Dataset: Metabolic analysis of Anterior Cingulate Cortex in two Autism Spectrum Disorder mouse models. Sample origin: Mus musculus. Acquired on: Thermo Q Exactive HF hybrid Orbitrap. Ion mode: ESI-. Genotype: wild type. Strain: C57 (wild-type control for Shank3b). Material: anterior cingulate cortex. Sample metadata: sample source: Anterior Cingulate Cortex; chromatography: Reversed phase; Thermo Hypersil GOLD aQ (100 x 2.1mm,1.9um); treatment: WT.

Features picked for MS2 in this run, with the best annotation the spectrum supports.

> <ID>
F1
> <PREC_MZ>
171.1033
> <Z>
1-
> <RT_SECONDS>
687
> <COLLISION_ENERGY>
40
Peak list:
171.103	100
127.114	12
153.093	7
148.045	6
Composition C9H15O3-; not identified further.
Fragment ions: 127.114 = C8H15O- (loss of CO2); 153.093 = C9H13O2- (loss of H2O); 171.103 = precursor

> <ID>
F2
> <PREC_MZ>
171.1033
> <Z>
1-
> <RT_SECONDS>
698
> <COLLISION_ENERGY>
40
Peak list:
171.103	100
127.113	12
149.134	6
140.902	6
Composition C9H15O3-; not identified further.
Fragment ions: 127.113 = C8H15O- (loss of CO2); 171.103 = precursor

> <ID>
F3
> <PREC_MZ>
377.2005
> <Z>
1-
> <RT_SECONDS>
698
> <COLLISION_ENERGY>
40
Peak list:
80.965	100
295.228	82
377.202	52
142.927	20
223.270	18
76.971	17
Composition C18H33O6S-; not identified further.
Fragment ions: 76.971 = CHO2S-; 80.965 = HO3S-; 295.228 = C18H31O3- (loss of H2O3S); 377.202 = precursor

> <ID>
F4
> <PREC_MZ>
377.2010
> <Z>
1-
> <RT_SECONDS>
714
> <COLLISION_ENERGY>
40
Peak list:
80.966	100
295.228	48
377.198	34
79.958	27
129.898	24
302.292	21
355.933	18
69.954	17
Composition C18H33O6S-; not identified further.
Fragment ions: 80.966 = HO3S-; 295.228 = C18H31O3- (loss of H2O3S); 377.198 = precursor

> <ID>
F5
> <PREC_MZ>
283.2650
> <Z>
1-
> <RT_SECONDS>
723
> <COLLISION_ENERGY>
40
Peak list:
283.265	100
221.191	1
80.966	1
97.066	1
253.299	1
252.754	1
Composition C18H35O2-; not identified further.
Structure candidates for C18H36O2 [M-H]-, most likely first: stearic acid, CCCCCCCCCCCCCCCCCC(=O)O (11%); something else (89%)
Fragment ions: 97.066 = C6H9O- (loss of C12H26O); 221.191 = C15H25O- (loss of C3H10O); 283.265 = precursor

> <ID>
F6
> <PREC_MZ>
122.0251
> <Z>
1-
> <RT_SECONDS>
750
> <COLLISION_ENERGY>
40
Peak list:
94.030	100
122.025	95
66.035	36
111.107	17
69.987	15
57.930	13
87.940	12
Likely formula C6H5NO2 ([M-H]-, ion C6H4NO2-).
Fragment ions: 66.035 = C4H4N- (loss of C2O2); 94.030 = C5H4NO- (loss of CO); 122.025 = precursor

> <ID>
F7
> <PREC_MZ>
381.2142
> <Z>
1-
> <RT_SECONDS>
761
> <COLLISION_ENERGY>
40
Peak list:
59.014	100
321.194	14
The ion is best explained as C17H33O9-.
Fragment ions: 59.014 = C2H3O2-; 321.194 = C15H29O7- (loss of C2H4O2)

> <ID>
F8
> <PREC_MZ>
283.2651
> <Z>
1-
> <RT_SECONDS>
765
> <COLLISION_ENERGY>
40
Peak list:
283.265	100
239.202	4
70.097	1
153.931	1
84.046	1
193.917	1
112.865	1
Composition C18H35O2-; not identified further.
Fragment ions: 239.202 = C15H27O2- (loss of C3H8); 283.265 = precursor

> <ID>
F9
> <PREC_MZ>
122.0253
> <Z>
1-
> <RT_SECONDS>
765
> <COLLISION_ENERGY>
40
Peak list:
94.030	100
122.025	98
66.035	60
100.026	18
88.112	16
Likely formula C6H5NO2 ([M-H]-, ion C6H4NO2-).
Fragment ions: 66.035 = C4H4N- (loss of C2O2); 94.030 = C5H4NO- (loss of CO); 122.025 = precursor

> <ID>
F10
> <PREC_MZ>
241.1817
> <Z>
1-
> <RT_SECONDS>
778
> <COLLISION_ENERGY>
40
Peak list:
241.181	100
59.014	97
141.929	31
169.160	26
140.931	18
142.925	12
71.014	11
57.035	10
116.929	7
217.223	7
Composition C14H25O3-; not identified further. Class: Fatty Acyls.
Fragment ions: 57.035 = C3H5O- (loss of C11H20O2); 59.014 = C2H3O2- (loss of C12H22O); 71.014 = C3H3O2- (loss of C11H22O); 169.160 = C11H21O- (loss of C3H4O2); 241.181 = precursor

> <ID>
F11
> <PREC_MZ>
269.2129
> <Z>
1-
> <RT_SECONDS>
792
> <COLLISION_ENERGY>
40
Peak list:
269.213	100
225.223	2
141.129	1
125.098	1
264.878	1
Composition C16H29O3-; not identified further.
Fragment ions: 125.098 = C8H13O- (loss of C8H16O2); 141.129 = C9H17O- (loss of C7H12O2); 225.223 = C15H29O- (loss of CO2); 269.213 = precursor

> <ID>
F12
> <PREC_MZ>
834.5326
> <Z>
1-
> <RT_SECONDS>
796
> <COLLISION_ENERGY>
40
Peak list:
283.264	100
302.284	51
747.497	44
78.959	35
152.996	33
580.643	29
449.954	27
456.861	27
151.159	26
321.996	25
Likely formula C46H78NO10P ([M-H]-, ion C46H77NO10P-).
Fragment ions: 78.959 = O3P-; 152.996 = C3H6O5P-; 283.264 = C18H35O2-

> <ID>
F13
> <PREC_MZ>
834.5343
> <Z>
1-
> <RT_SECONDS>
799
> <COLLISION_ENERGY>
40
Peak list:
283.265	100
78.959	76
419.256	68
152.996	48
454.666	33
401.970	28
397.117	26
Likely formula C46H78NO10P ([M-H]-, ion C46H77NO10P-). Class: Glycerophospholipids.
Fragment ions: 78.959 = O3P-; 152.996 = C3H6O5P-; 283.265 = C18H35O2-

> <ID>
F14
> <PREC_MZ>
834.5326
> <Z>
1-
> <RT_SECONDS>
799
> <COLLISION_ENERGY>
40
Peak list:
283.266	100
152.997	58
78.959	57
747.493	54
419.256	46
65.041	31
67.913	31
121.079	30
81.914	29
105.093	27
Likely formula C46H78NO10P ([M-H]-, ion C46H77NO10P-). Class: Glycerophospholipids.
Fragment ions: 78.959 = O3P-; 105.093 = C5H13O2-; 152.997 = C3H6O5P-; 283.266 = C18H35O2-

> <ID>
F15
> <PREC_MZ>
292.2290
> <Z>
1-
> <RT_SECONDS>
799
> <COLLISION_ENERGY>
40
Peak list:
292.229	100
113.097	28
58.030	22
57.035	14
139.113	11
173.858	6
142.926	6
Likely formula C18H31NO2 ([M-H]-, ion C18H30NO2-).
Fragment ions: 57.035 = C3H5O-; 58.030 = C2H4NO-; 113.097 = C7H13O- (loss of C11H17NO); 139.113 = C9H15O- (loss of C9H15NO); 292.229 = precursor

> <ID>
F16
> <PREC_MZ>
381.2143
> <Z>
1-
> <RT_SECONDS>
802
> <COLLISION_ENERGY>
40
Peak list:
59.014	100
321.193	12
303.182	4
The ion is best explained as C17H33O9-.
Fragment ions: 59.014 = C2H3O2-; 321.193 = C15H29O7- (loss of C2H4O2)

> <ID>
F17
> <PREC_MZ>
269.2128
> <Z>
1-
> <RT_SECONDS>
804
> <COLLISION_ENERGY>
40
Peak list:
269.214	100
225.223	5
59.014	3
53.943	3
Composition C16H29O3-; not identified further.
Fragment ions: 59.014 = C2H3O2-; 225.223 = C15H29O- (loss of CO2); 269.214 = precursor

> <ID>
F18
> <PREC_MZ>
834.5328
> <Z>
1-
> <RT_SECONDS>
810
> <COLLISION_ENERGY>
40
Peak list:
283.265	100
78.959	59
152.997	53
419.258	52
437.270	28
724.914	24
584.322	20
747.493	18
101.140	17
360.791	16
Likely formula C46H78NO10P ([M-H]-, ion C46H77NO10P-). Class: Glycerophospholipids.
Fragment ions: 78.959 = O3P-; 152.997 = C3H6O5P-; 283.265 = C18H35O2-; 419.258 = C21H40O6P-; 437.270 = C21H42O7P-

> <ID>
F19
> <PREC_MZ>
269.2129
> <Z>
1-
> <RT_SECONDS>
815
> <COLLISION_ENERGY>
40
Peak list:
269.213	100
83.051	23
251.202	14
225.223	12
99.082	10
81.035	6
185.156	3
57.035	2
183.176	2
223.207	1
Composition C16H29O3-; not identified further.
Fragment ions: 57.035 = C3H5O-; 81.035 = C5H5O- (loss of C11H24O2); 83.051 = C5H7O- (loss of C11H22O2); 99.082 = C6H11O- (loss of C10H18O2); 183.176 = C12H23O- (loss of C4H6O2); 185.156 = C11H21O2- (loss of C5H8O); 223.207 = C15H27O- (loss of CH2O2); 225.223 = C15H29O- (loss of CO2); 251.202 = C16H27O2- (loss of H2O); 269.213 = precursor

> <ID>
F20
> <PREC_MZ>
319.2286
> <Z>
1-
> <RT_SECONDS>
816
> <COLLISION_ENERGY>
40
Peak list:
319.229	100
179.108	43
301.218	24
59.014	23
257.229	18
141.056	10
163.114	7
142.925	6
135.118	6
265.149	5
[M-H]- of C20H32O3. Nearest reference: FA 20:4;O; the fit is partial. Only the carbons, unsaturation and extra oxygens of the chain are known.
Fragment ions: 59.014 = C2H3O2-; 135.118 = C10H15- (loss of C10H16O3); 163.114 = C11H15O- (loss of C9H16O2); 179.108 = C11H15O2- (loss of C9H16O); 257.229 = C19H29- (loss of CH2O3); 301.218 = C20H29O2- (loss of H2O); 319.229 = precursor

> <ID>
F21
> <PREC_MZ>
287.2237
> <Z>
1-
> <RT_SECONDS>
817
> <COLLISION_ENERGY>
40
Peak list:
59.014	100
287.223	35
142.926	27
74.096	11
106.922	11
Composition C16H31O4-; not identified further.
Fragment ions: 59.014 = C2H3O2-; 287.223 = precursor

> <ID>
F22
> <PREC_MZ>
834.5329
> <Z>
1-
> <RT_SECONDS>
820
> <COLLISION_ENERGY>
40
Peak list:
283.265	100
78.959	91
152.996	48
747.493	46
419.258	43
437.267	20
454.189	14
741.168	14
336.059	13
Likely formula C46H78NO10P ([M-H]-, ion C46H77NO10P-). Class: Glycerophospholipids.
Fragment ions: 78.959 = O3P-; 152.996 = C3H6O5P-; 283.265 = C18H35O2-; 419.258 = C21H40O6P-; 454.189 = C25H28NO7-

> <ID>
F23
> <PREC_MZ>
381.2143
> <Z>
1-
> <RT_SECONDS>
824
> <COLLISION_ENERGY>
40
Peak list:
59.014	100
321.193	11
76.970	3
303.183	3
Level 4: C17H33O9-.
Fragment ions: 59.014 = C2H3O2-; 321.193 = C15H29O7- (loss of C2H4O2)

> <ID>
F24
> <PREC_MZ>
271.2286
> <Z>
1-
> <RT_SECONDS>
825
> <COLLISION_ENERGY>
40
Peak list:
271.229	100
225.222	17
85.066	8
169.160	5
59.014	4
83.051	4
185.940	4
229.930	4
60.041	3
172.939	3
Composition C16H31O3-; not identified further. Class: Fatty Acyls.
Fragment ions: 59.014 = C2H3O2-; 83.051 = C5H7O- (loss of C11H24O2); 85.066 = C5H9O- (loss of C11H22O2); 169.160 = C11H21O- (loss of C5H10O2); 225.222 = C15H29O- (loss of CH2O2); 271.229 = precursor

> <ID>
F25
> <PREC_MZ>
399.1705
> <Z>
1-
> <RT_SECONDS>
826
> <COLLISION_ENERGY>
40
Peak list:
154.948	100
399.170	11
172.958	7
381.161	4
No annotation.

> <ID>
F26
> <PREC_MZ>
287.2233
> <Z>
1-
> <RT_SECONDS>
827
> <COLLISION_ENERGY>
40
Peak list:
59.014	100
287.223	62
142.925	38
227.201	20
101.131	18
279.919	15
Composition C16H31O4-; not identified further.
Fragment ions: 59.014 = C2H3O2-; 227.201 = C14H27O2- (loss of C2H4O2); 287.223 = precursor

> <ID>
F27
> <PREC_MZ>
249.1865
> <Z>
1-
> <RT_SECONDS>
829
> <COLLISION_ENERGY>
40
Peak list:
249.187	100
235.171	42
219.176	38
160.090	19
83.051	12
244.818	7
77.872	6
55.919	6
Likely formula C16H26O2 ([M-H]-, ion C16H25O2-).
Structure candidates for C16H26O2 [M-H]-, most likely first: 2,6-ditert-butyl-4-(methoxymethyl)phenol, COCc1cc(C(C)(C)C)c(O)c(C(C)(C)C)c1 (23%); 4-(methoxymethyl)-2,6-bis(2-methylpropyl)phenol, COCc1cc(CC(C)C)c(O)c(CC(C)C)c1 (6%); Cc1cc(C(C)(C)CC(C)(C)C)cc(CO)c1O (6%); 2,6-di(butan-2-yl)-4-(methoxymethyl)phenol, CCC(C)c1cc(COC)cc(C(C)CC)c1O (4%); something else (61%)
Fragment ions: 83.051 = C5H7O- (loss of C11H18O); 160.090 = C11H12O-•; 219.176 = C15H23O- (loss of CH2O); 235.171 = C15H23O2- (loss of CH2); 249.187 = precursor

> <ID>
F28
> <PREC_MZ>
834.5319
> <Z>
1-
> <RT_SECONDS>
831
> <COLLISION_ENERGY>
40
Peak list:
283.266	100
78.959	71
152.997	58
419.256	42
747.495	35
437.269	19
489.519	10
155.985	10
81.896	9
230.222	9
Likely formula C46H78NO10P ([M-H]-, ion C46H77NO10P-).
Fragment ions: 78.959 = O3P-; 152.997 = C3H6O5P-; 283.266 = C18H35O2-; 437.269 = C21H42O7P-

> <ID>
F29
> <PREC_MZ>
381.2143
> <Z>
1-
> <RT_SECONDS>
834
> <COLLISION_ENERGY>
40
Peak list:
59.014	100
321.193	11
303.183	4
The ion is best explained as C17H33O9-.
Fragment ions: 59.014 = C2H3O2-; 321.193 = C15H29O7- (loss of C2H4O2)

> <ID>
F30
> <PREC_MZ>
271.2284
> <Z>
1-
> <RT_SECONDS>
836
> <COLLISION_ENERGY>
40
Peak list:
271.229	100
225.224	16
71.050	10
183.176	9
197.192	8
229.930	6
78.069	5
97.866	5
Composition C16H31O3-; not identified further. Class: Fatty Acyls.
Fragment ions: 71.050 = C4H7O-; 183.176 = C12H23O- (loss of C4H8O2); 197.192 = C13H25O- (loss of C3H6O2); 225.224 = C15H29O- (loss of CH2O2); 271.229 = precursor

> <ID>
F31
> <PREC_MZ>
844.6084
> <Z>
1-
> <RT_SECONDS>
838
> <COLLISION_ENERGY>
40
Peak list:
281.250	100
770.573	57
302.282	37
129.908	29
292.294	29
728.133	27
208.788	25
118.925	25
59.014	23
phosphatidylcholine; PC 18:1_18:1; C44H84NO8P; [M+CH3COO]-. Chain lengths come from the fragments; sn-positions and double-bond positions are open.
Fragment ions: 59.014 = C2H3O2-; 281.250 = C18H33O2-; 770.573 = C43H81NO8P- (loss of C3H6O2)

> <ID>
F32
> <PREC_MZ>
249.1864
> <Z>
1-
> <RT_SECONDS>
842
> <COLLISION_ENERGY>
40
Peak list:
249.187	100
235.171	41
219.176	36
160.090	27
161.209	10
Likely formula C16H26O2 ([M-H]-, ion C16H25O2-). Class: Benzene and substituted derivatives.
Structure candidates for C16H26O2 [M-H]-, most likely first: 2,6-ditert-butyl-4-(methoxymethyl)phenol, COCc1cc(C(C)(C)C)c(O)c(C(C)(C)C)c1 (24%); 4-(methoxymethyl)-2,6-bis(2-methylpropyl)phenol, COCc1cc(CC(C)C)c(O)c(CC(C)C)c1 (6%); Cc1cc(C(C)(C)CC(C)(C)C)cc(CO)c1O (6%); 2,6-di(butan-2-yl)-4-(methoxymethyl)phenol, CCC(C)c1cc(COC)cc(C(C)CC)c1O (4%); something else (60%)
Fragment ions: 160.090 = C11H12O-•; 219.176 = C15H23O- (loss of CH2O); 235.171 = C15H23O2- (loss of CH2); 249.187 = precursor

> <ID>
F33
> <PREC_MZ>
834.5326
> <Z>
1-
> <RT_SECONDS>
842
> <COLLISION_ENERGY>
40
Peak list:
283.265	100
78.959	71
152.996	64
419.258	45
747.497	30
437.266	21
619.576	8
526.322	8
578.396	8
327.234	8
Head-group and chain ions give phosphatidylserine: PS 18:0_22:6, C46H78NO10P, [M-H]-. Double-bond positions are not determined.
Fragment ions: 78.959 = O3P-; 152.996 = C3H6O5P-; 283.265 = C18H35O2-; 327.234 = C22H31O2-; 419.258 = C21H40O6P-

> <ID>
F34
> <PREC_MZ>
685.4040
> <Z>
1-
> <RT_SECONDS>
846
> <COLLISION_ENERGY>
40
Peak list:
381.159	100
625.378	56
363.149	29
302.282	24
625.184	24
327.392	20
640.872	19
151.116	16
Formula only (level 4): ion C35H51F2N8O4-; adduct uncertain.
Fragment ions: 302.282 = C16H36N3O2-; 363.149 = C17H20FN4O4-; 381.159 = C20H21N4O4-; 625.378 = C33H48FN7O4-•

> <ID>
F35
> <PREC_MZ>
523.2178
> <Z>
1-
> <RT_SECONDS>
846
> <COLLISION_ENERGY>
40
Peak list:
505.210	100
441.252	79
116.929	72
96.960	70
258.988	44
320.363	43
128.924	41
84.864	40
Not annotated.

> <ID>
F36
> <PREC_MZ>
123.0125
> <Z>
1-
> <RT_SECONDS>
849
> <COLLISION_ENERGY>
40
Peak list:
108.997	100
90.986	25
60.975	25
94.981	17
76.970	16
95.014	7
Ion formula probably C3H7O3S-.
Fragment ions: 60.975 = CHOS- (loss of C2H6O2); 76.970 = CHO2S- (loss of C2H6O); 90.986 = C2H3O2S- (loss of CH4O); 94.981 = CH3O3S- (loss of C2H4); 108.997 = C2H5O3S- (loss of CH2)

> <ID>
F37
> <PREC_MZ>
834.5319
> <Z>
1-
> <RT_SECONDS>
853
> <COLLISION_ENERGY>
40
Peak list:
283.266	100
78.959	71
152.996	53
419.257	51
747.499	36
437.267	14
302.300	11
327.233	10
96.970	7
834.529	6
Fragments are those of a phosphatidylserine. Mass fits PS 18:0_22:6, C46H78NO10P, as [M-H]-.
Fragment ions: 78.959 = O3P-; 96.970 = H2O4P-; 152.996 = C3H6O5P-; 283.266 = C18H35O2-; 419.257 = C21H40O6P-; 437.267 = C21H42O7P-; 747.499 = C43H72O8P- (loss of C3H5NO2); 834.529 = precursor

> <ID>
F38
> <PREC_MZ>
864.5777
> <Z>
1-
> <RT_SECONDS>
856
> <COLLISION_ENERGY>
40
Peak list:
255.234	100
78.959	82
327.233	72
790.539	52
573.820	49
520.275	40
[M+CH3COO]- of PC 16:0_22:6, C46H80NO8P (rule-based lipid annotation). Chain lengths come from the fragments; sn-positions and double-bond positions are open.
Fragment ions: 78.959 = O3P-; 255.234 = C16H31O2-; 327.233 = C22H31O2-
